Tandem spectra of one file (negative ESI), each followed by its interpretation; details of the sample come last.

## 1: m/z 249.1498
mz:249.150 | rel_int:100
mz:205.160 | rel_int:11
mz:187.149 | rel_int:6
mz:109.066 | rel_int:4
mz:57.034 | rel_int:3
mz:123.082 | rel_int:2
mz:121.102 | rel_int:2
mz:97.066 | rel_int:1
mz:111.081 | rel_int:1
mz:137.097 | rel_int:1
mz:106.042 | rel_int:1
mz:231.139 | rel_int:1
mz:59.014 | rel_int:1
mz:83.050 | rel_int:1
The ion is C15H21O3-. Confidence 1.00. CE 27.5.
Peak formulas, by exact mass: m/z 57.034 C3H5O- (loss of C12H16O2); m/z 59.014 C2H3O2- (loss of C13H18O); m/z 83.050 C5H7O- (loss of C10H14O2); m/z 97.066 C6H9O- (loss of C9H12O2); m/z 106.042 C7H6O-•; m/z 109.066 C7H9O- (loss of C8H12O2); m/z 111.081 C7H11O- (loss of C8H10O2); m/z 121.102 C9H13- (loss of C6H8O3); m/z 123.082 C8H11O- (loss of C7H10O2); m/z 137.097 C9H13O- (loss of C6H8O2); m/z 187.149 C14H19- (loss of CH2O3); m/z 205.160 C14H21O- (loss of CO2); m/z 231.139 C15H19O2- (loss of H2O); m/z 249.150 precursor

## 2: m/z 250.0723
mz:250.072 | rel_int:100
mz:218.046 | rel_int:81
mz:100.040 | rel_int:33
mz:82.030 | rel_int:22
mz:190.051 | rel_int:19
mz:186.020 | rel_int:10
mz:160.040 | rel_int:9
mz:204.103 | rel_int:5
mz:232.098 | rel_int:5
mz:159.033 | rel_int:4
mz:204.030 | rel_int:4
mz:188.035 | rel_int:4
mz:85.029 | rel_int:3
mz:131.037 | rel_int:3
The ion is C12H12NO5-. Confidence 1.00. CE 27.5.
Peak formulas, by exact mass: m/z 82.030 C4H4NO- (loss of C8H8O4); m/z 85.029 C4H5O2- (loss of C8H7NO3); m/z 100.040 C4H6NO2- (loss of C8H6O3); m/z 160.040 C9H6NO2- (loss of C3H6O3); m/z 188.035 C10H6NO3- (loss of C2H6O2); m/z 190.051 C10H8NO3- (loss of C2H4O2); m/z 204.030 C10H6NO4- (loss of C2H6O); m/z 218.046 C11H8NO4- (loss of CH4O); m/z 250.072 precursor

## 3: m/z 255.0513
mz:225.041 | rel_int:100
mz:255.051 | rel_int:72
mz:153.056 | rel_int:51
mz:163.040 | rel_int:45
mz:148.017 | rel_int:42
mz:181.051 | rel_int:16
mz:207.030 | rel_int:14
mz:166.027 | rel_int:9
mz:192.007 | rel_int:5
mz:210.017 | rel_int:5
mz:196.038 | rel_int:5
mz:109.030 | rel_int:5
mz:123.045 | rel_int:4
Ion C11H11O7-, likely [M-H]- of C11H12O7; structure open. Confidence 0.99. CE 27.5.
Peak formulas, by exact mass: m/z 109.030 C6H5O2- (loss of C5H6O5); m/z 153.056 C8H9O3- (loss of C3H2O4); m/z 163.040 C9H7O3- (loss of C2H4O4); m/z 181.051 C9H9O4- (loss of C2H2O3); m/z 207.030 C10H7O5- (loss of CH4O2); m/z 225.041 C10H9O6- (loss of CH2O); m/z 255.051 precursor

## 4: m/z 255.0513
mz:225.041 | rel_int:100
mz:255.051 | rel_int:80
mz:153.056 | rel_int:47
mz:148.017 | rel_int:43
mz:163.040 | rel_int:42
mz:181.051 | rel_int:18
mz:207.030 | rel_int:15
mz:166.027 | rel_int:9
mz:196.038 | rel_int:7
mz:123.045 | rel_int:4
Ion C11H11O7-, likely [M-H]- of C11H12O7; structure open. Confidence 0.99. CE 27.5.
Peak formulas, by exact mass: m/z 123.045 C7H7O2- (loss of C4H4O5); m/z 153.056 C8H9O3- (loss of C3H2O4); m/z 163.040 C9H7O3- (loss of C2H4O4); m/z 181.051 C9H9O4- (loss of C2H2O3); m/z 207.030 C10H7O5- (loss of CH4O2); m/z 225.041 C10H9O6- (loss of CH2O); m/z 255.051 precursor

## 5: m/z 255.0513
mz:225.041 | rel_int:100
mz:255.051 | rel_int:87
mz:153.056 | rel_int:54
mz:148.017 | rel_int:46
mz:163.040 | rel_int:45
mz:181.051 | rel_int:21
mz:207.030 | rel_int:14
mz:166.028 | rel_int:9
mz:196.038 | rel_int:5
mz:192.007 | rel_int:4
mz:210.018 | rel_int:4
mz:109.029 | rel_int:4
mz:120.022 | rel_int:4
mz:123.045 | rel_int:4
Ion C11H11O7-, likely [M-H]- of C11H12O7; structure open. Confidence 0.99. CE 27.5.
Peak formulas, by exact mass: m/z 153.056 C8H9O3- (loss of C3H2O4); m/z 163.040 C9H7O3- (loss of C2H4O4); m/z 181.051 C9H9O4- (loss of C2H2O3); m/z 207.030 C10H7O5- (loss of CH4O2); m/z 225.041 C10H9O6- (loss of CH2O); m/z 255.051 precursor

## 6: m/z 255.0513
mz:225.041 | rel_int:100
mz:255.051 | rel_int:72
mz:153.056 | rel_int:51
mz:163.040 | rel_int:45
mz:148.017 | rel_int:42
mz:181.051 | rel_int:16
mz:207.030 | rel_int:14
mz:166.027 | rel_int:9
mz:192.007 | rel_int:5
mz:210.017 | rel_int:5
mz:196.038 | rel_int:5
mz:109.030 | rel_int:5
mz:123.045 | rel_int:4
Ion C11H11O7-, likely [M-H]- of C11H12O7; structure open. Confidence 0.99. CE 27.5.
Peak formulas, by exact mass: m/z 109.030 C6H5O2- (loss of C5H6O5); m/z 153.056 C8H9O3- (loss of C3H2O4); m/z 163.040 C9H7O3- (loss of C2H4O4); m/z 181.051 C9H9O4- (loss of C2H2O3); m/z 207.030 C10H7O5- (loss of CH4O2); m/z 225.041 C10H9O6- (loss of CH2O); m/z 255.051 precursor

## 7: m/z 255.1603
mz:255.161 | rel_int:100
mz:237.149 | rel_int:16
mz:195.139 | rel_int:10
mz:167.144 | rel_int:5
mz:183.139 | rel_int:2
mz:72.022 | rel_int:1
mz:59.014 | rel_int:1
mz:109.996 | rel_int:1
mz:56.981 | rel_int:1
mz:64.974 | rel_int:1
The ion is C14H23O4-. Likely class: Fatty Acyls. Confidence 1.00. CE 27.5.
Peak formulas, by exact mass: m/z 59.014 C2H3O2- (loss of C12H20O2); m/z 167.144 C11H19O- (loss of C3H4O3); m/z 183.139 C11H19O2- (loss of C3H4O2); m/z 195.139 C12H19O2- (loss of C2H4O2); m/z 237.149 C14H21O3- (loss of H2O); m/z 255.161 precursor

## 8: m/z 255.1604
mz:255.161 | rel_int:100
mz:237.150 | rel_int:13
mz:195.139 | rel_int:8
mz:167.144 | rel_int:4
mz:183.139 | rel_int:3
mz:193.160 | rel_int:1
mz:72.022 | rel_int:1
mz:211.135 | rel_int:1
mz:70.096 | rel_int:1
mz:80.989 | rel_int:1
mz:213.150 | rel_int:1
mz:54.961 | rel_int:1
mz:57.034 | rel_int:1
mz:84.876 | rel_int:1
The ion is C14H23O4-. Likely class: Fatty Acyls. Confidence 1.00. CE 27.5.
Peak formulas, by exact mass: m/z 57.034 C3H5O- (loss of C11H18O3); m/z 167.144 C11H19O- (loss of C3H4O3); m/z 183.139 C11H19O2- (loss of C3H4O2); m/z 193.160 C13H21O- (loss of CH2O3); m/z 195.139 C12H19O2- (loss of C2H4O2); m/z 211.135 C12H19O3- (loss of C2H4O); m/z 213.150 C12H21O3- (loss of C2H2O); m/z 237.150 C14H21O3- (loss of H2O); m/z 255.161 precursor

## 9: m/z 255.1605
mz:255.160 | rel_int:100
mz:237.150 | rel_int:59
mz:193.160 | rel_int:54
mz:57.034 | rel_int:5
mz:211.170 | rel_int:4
The ion is C14H23O4-. Likely class: Fatty Acyls. Confidence 1.00. CE 27.5.
Peak formulas, by exact mass: m/z 57.034 C3H5O- (loss of C11H18O3); m/z 193.160 C13H21O- (loss of CH2O3); m/z 211.170 C13H23O2- (loss of CO2); m/z 237.150 C14H21O3- (loss of H2O); m/z 255.160 precursor

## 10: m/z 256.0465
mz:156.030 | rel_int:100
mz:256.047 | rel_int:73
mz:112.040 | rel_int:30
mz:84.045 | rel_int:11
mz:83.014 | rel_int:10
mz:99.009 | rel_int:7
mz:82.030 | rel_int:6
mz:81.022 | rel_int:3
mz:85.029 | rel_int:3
Ion C10H10NO7-, likely [M-H]- of C10H11NO7; structure open. Likely class: Carboxylic acids and derivatives. Confidence 0.75. CE 27.5.
Peak formulas, by exact mass: m/z 82.030 C4H4NO- (loss of C6H6O6); m/z 83.014 C4H3O2- (loss of C6H7NO5); m/z 84.045 C4H6NO- (loss of C6H4O6); m/z 99.009 C4H3O3- (loss of C6H7NO4); m/z 112.040 C5H6NO2- (loss of C5H4O5); m/z 156.030 C6H6NO4- (loss of C4H4O3); m/z 256.047 precursor

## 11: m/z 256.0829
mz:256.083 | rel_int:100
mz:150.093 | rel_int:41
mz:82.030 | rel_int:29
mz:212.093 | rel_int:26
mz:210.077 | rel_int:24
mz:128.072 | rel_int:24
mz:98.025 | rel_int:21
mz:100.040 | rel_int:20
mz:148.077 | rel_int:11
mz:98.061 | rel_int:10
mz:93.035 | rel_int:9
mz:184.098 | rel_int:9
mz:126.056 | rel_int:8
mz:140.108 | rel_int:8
The ion is C11H14NO6-. Likely class: Carboxylic acids and derivatives. Confidence 0.99. CE 27.5.
Peak formulas, by exact mass: m/z 82.030 C4H4NO- (loss of C7H10O5); m/z 93.035 C6H5O- (loss of C5H9NO5); m/z 98.025 C4H4NO2- (loss of C7H10O4); m/z 98.061 C5H8NO- (loss of C6H6O5); m/z 100.040 C4H6NO2- (loss of C7H8O4); m/z 126.056 C6H8NO2- (loss of C5H6O4); m/z 128.072 C6H10NO2- (loss of C5H4O4); m/z 140.108 C8H14NO- (loss of C3O5); m/z 148.077 C9H10NO- (loss of C2H4O5); m/z 150.093 C9H12NO- (loss of C2H2O5); m/z 184.098 C9H14NO3- (loss of C2O3); m/z 210.077 C10H12NO4- (loss of CH2O2); m/z 212.093 C10H14NO4- (loss of CO2); m/z 256.083 precursor

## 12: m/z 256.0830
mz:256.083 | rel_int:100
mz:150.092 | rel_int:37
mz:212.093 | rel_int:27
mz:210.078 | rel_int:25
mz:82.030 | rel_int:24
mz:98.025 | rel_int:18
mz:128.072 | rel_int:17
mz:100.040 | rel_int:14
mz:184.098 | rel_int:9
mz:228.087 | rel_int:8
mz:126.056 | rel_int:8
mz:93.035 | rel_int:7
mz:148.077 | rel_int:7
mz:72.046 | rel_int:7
The ion is C11H14NO6-. Likely class: Carboxylic acids and derivatives. Confidence 0.99. CE 27.5.
Peak formulas, by exact mass: m/z 72.046 C3H6NO- (loss of C8H8O5); m/z 82.030 C4H4NO- (loss of C7H10O5); m/z 93.035 C6H5O- (loss of C5H9NO5); m/z 98.025 C4H4NO2- (loss of C7H10O4); m/z 100.040 C4H6NO2- (loss of C7H8O4); m/z 126.056 C6H8NO2- (loss of C5H6O4); m/z 128.072 C6H10NO2- (loss of C5H4O4); m/z 148.077 C9H10NO- (loss of C2H4O5); m/z 150.092 C9H12NO- (loss of C2H2O5); m/z 184.098 C9H14NO3- (loss of C2O3); m/z 210.078 C10H12NO4- (loss of CH2O2); m/z 212.093 C10H14NO4- (loss of CO2); m/z 228.087 C10H14NO5- (loss of CO); m/z 256.083 precursor

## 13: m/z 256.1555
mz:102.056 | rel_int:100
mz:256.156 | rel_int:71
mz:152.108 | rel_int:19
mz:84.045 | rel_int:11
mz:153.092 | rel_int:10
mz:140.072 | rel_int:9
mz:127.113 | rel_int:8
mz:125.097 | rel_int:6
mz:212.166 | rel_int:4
The ion is C13H22NO4-. Confidence 1.00. CE 27.5.
Peak formulas, by exact mass: m/z 84.045 C4H6NO- (loss of C9H16O3); m/z 102.056 C4H8NO2- (loss of C9H14O2); m/z 125.097 C8H13O- (loss of C5H9NO3); m/z 127.113 C8H15O- (loss of C5H7NO3); m/z 140.072 C7H10NO2- (loss of C6H12O2); m/z 152.108 C9H14NO- (loss of C4H8O3); m/z 153.092 C9H13O2- (loss of C4H9NO2); m/z 212.166 C12H22NO2- (loss of CO2); m/z 256.156 precursor

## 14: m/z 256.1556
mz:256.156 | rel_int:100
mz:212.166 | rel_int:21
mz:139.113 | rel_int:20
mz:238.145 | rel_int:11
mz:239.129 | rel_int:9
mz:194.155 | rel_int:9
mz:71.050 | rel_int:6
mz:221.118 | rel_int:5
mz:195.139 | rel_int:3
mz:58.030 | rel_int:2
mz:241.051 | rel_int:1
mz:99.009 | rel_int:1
The ion is C13H22NO4-. Confidence 0.99. CE 27.5.
Peak formulas, by exact mass: m/z 58.030 C2H4NO- (loss of C11H18O3); m/z 71.050 C4H7O- (loss of C9H15NO3); m/z 139.113 C9H15O- (loss of C4H7NO3); m/z 194.155 C12H20NO- (loss of CH2O3); m/z 195.139 C12H19O2- (loss of CH3NO2); m/z 212.166 C12H22NO2- (loss of CO2); m/z 221.118 C13H17O3- (loss of H2O + NH3); m/z 238.145 C13H20NO3- (loss of H2O); m/z 239.129 C13H19O4- (loss of NH3); m/z 256.156 precursor

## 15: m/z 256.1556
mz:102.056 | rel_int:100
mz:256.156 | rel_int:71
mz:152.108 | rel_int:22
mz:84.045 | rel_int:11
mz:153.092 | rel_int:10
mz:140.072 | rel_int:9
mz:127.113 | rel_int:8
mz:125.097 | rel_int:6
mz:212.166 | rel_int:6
The ion is C13H22NO4-. Confidence 1.00. CE 27.5.
Peak formulas, by exact mass: m/z 84.045 C4H6NO- (loss of C9H16O3); m/z 102.056 C4H8NO2- (loss of C9H14O2); m/z 125.097 C8H13O- (loss of C5H9NO3); m/z 127.113 C8H15O- (loss of C5H7NO3); m/z 140.072 C7H10NO2- (loss of C6H12O2); m/z 152.108 C9H14NO- (loss of C4H8O3); m/z 153.092 C9H13O2- (loss of C4H9NO2); m/z 212.166 C12H22NO2- (loss of CO2); m/z 256.156 precursor

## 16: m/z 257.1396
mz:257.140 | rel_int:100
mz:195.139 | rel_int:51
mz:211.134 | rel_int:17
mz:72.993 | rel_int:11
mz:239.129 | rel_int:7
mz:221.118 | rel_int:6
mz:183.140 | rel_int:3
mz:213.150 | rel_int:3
The ion is C13H21O5-. Confidence 1.00. CE 27.5.
Peak formulas, by exact mass: m/z 72.993 C2HO3- (loss of C11H20O2); m/z 183.140 C11H19O2- (loss of C2H2O3); m/z 195.139 C12H19O2- (loss of CH2O3); m/z 211.134 C12H19O3- (loss of CH2O2); m/z 213.150 C12H21O3- (loss of CO2); m/z 221.118 C13H17O3- (loss of 2 H2O); m/z 239.129 C13H19O4- (loss of H2O); m/z 257.140 precursor

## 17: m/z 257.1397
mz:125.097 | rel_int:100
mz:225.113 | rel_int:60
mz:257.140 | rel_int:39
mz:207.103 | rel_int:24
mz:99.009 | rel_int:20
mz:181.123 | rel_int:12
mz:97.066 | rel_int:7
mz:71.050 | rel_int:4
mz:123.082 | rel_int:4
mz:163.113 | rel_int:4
The ion is C13H21O5-. Likely class: Keto acids and derivatives. Confidence 1.00. CE 27.5.
Peak formulas, by exact mass: m/z 71.050 C4H7O- (loss of C9H14O4); m/z 97.066 C6H9O- (loss of C7H12O4); m/z 99.009 C4H3O3- (loss of C9H18O2); m/z 125.097 C8H13O- (loss of C5H8O4); m/z 181.123 C11H17O2- (loss of C2H4O3); m/z 207.103 C12H15O3- (loss of CH6O2); m/z 225.113 C12H17O4- (loss of CH4O); m/z 257.140 precursor

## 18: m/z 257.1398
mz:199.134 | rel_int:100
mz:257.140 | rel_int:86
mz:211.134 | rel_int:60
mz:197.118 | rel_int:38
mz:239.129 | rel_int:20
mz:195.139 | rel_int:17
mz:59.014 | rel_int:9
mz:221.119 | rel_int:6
The ion is C13H21O5-. Confidence 0.98. CE 27.5.
Peak formulas, by exact mass: m/z 59.014 C2H3O2- (loss of C11H18O3); m/z 195.139 C12H19O2- (loss of CH2O3); m/z 197.118 C11H17O3- (loss of C2H4O2); m/z 199.134 C11H19O3- (loss of C2H2O2); m/z 211.134 C12H19O3- (loss of CH2O2); m/z 221.119 C13H17O3- (loss of 2 H2O); m/z 239.129 C13H19O4- (loss of H2O); m/z 257.140 precursor

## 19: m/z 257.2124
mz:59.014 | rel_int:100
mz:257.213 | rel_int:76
The ion is C15H29O3-. Confidence 0.99. CE 27.5.
Peak formulas, by exact mass: m/z 59.014 C2H3O2- (loss of C13H26O); m/z 257.213 precursor

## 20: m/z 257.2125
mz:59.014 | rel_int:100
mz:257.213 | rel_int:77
The ion is C15H29O3-. Confidence 0.98. CE 27.5.
Peak formulas, by exact mass: m/z 59.014 C2H3O2- (loss of C13H26O); m/z 257.213 precursor

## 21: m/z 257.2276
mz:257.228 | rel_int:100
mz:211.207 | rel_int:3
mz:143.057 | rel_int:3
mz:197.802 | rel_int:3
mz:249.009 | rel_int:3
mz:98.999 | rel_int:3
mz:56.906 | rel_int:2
No annotation. CE 27.5.

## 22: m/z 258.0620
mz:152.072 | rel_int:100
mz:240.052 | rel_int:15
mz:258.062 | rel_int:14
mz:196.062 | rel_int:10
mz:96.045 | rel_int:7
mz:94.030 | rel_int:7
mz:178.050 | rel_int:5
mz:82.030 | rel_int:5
Ion C10H12NO7-, likely [M-H]- of C10H13NO7; structure open. Confidence 0.99. CE 27.5.
Peak formulas, by exact mass: m/z 82.030 C4H4NO- (loss of C6H8O6); m/z 94.030 C5H4NO- (loss of C5H8O6); m/z 96.045 C5H6NO- (loss of C5H6O6); m/z 152.072 C8H10NO2- (loss of C2H2O5); m/z 178.050 C9H8NO3- (loss of CH4O4); m/z 196.062 C9H10NO4- (loss of CH2O3); m/z 240.052 C10H10NO6- (loss of H2O); m/z 258.062 precursor

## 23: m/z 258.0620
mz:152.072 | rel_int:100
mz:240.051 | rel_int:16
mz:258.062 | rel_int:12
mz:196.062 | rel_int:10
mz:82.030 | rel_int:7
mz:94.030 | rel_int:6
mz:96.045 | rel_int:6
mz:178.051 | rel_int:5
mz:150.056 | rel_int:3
Ion C10H12NO7-, likely [M-H]- of C10H13NO7; structure open. Confidence 0.99. CE 27.5.
Peak formulas, by exact mass: m/z 82.030 C4H4NO- (loss of C6H8O6); m/z 94.030 C5H4NO- (loss of C5H8O6); m/z 96.045 C5H6NO- (loss of C5H6O6); m/z 152.072 C8H10NO2- (loss of C2H2O5); m/z 178.051 C9H8NO3- (loss of CH4O4); m/z 196.062 C9H10NO4- (loss of CH2O3); m/z 240.051 C10H10NO6- (loss of H2O); m/z 258.062 precursor

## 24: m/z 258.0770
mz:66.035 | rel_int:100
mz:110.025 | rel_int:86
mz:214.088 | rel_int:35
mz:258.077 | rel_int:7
The ion is C14H12NO4-. Confidence 1.00. CE 27.5.
Peak formulas, by exact mass: m/z 66.035 C4H4N- (loss of C10H8O4); m/z 110.025 C5H4NO2- (loss of C9H8O2); m/z 214.088 C13H12NO2- (loss of CO2); m/z 258.077 precursor

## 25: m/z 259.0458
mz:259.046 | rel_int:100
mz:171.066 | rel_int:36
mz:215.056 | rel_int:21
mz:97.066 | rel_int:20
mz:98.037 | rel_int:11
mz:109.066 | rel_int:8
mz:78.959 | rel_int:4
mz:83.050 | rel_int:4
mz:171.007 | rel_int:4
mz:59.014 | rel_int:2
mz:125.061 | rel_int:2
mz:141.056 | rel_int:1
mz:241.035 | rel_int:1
Ion C10H11O8-, likely [M-H]- of C10H12O8; structure open. Likely class: Carboxylic acids and derivatives. Confidence 0.98. CE 27.5.
Peak formulas, by exact mass: m/z 59.014 C2H3O2-; m/z 83.050 C5H7O- (loss of C5H4O7); m/z 97.066 C6H9O- (loss of C4H2O7); m/z 109.066 C7H9O- (loss of C3H2O7); m/z 125.061 C7H9O2- (loss of C3H2O6); m/z 141.056 C7H9O3- (loss of C3H2O5); m/z 171.066 C8H11O4- (loss of C2O4); m/z 215.056 C9H11O6- (loss of CO2); m/z 241.035 C10H9O7- (loss of H2O); m/z 259.046 precursor

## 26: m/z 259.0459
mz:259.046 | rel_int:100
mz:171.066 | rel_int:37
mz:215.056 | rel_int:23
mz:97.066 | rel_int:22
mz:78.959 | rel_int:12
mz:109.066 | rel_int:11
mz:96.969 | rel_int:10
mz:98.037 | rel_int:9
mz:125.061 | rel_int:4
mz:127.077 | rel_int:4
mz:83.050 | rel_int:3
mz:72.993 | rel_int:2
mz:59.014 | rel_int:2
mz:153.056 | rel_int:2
Ion C10H11O8-, likely [M-H]- of C10H12O8; structure open. Likely class: Carboxylic acids and derivatives. Confidence 0.97. CE 27.5.
Peak formulas, by exact mass: m/z 59.014 C2H3O2-; m/z 72.993 C2HO3- (loss of C8H10O5); m/z 83.050 C5H7O- (loss of C5H4O7); m/z 97.066 C6H9O- (loss of C4H2O7); m/z 109.066 C7H9O- (loss of C3H2O7); m/z 125.061 C7H9O2- (loss of C3H2O6); m/z 127.077 C7H11O2- (loss of C3O6); m/z 153.056 C8H9O3- (loss of C2H2O5); m/z 171.066 C8H11O4- (loss of C2O4); m/z 215.056 C9H11O6- (loss of CO2); m/z 259.046 precursor

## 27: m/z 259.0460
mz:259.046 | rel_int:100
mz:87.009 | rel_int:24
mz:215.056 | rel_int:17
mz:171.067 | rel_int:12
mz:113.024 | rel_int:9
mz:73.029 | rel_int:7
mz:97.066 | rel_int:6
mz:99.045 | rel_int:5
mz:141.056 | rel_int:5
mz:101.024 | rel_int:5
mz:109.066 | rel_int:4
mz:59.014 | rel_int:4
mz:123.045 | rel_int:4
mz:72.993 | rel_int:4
Ion C10H11O8-, likely [M-H]- of C10H12O8; structure open. Confidence 0.95. CE 27.5.
Structure candidates for C10H12O8 [M-H]-, most likely first: cyclohexane-1,1,3,3-tetracarboxylic acid, O=C(O)C1(C(=O)O)CCCC(C(=O)O)(C(=O)O)C1 (0.07); Cyclohexane-1,2,4,5-tetracarboxylic acid, O=C(O)C1CC(C(=O)O)C(C(=O)O)CC1C(=O)O (0.03); not listed (0.90)
Peak formulas, by exact mass: m/z 59.014 C2H3O2-; m/z 72.993 C2HO3- (loss of C8H10O5); m/z 73.029 C3H5O2- (loss of C7H6O6); m/z 87.009 C3H3O3- (loss of C7H8O5); m/z 97.066 C6H9O- (loss of C4H2O7); m/z 99.045 C5H7O2- (loss of C5H4O6); m/z 101.024 C4H5O3- (loss of C6H6O5); m/z 109.066 C7H9O- (loss of C3H2O7); m/z 113.024 C5H5O3- (loss of C5H6O5); m/z 123.045 C7H7O2- (loss of C3H4O6); m/z 141.056 C7H9O3- (loss of C3H2O5); m/z 171.067 C8H11O4- (loss of C2O4); m/z 215.056 C9H11O6- (loss of CO2); m/z 259.046 precursor

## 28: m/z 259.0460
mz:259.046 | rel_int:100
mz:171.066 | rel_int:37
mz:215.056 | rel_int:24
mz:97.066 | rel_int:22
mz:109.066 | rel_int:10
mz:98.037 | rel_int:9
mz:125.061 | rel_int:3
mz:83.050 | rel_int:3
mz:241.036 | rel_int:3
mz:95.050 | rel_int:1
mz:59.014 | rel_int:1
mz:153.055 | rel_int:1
Ion C10H11O8-, likely [M-H]- of C10H12O8; structure open. Likely class: Carboxylic acids and derivatives. Confidence 0.98. CE 27.5.
Peak formulas, by exact mass: m/z 83.050 C5H7O- (loss of C5H4O7); m/z 97.066 C6H9O- (loss of C4H2O7); m/z 109.066 C7H9O- (loss of C3H2O7); m/z 125.061 C7H9O2- (loss of C3H2O6); m/z 171.066 C8H11O4- (loss of C2O4); m/z 215.056 C9H11O6- (loss of CO2); m/z 241.036 C10H9O7- (loss of H2O); m/z 259.046 precursor

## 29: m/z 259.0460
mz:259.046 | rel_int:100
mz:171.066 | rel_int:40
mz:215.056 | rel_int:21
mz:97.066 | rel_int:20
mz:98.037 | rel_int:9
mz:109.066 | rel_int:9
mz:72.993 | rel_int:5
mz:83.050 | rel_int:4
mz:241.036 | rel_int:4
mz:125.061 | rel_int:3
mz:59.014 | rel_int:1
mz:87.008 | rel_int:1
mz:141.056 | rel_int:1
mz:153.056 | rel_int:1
Ion C10H11O8-, likely [M-H]- of C10H12O8; structure open. Likely class: Carboxylic acids and derivatives. Confidence 0.98. CE 27.5.
Peak formulas, by exact mass: m/z 72.993 C2HO3- (loss of C8H10O5); m/z 83.050 C5H7O- (loss of C5H4O7); m/z 97.066 C6H9O- (loss of C4H2O7); m/z 109.066 C7H9O- (loss of C3H2O7); m/z 125.061 C7H9O2- (loss of C3H2O6); m/z 171.066 C8H11O4- (loss of C2O4); m/z 215.056 C9H11O6- (loss of CO2); m/z 241.036 C10H9O7- (loss of H2O); m/z 259.046 precursor

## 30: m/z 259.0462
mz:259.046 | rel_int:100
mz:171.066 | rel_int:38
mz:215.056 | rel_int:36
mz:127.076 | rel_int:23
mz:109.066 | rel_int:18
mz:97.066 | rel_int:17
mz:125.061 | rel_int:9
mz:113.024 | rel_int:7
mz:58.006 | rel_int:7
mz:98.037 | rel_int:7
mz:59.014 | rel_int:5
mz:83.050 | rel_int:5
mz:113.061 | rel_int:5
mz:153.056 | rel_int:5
Ion C10H11O8-, likely [M-H]- of C10H12O8; structure open. Likely class: Carboxylic acids and derivatives. Confidence 0.94. CE 27.5.
Peak formulas, by exact mass: m/z 59.014 C2H3O2-; m/z 83.050 C5H7O- (loss of C5H4O7); m/z 97.066 C6H9O- (loss of C4H2O7); m/z 109.066 C7H9O- (loss of C3H2O7); m/z 113.024 C5H5O3- (loss of C5H6O5); m/z 113.061 C6H9O2- (loss of C4H2O6); m/z 125.061 C7H9O2- (loss of C3H2O6); m/z 127.076 C7H11O2- (loss of C3O6); m/z 153.056 C8H9O3- (loss of C2H2O5); m/z 171.066 C8H11O4- (loss of C2O4); m/z 215.056 C9H11O6- (loss of CO2); m/z 259.046 precursor

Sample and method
Source given for the study: Coptis chinensis
Acquired on: Q Exactive
Project: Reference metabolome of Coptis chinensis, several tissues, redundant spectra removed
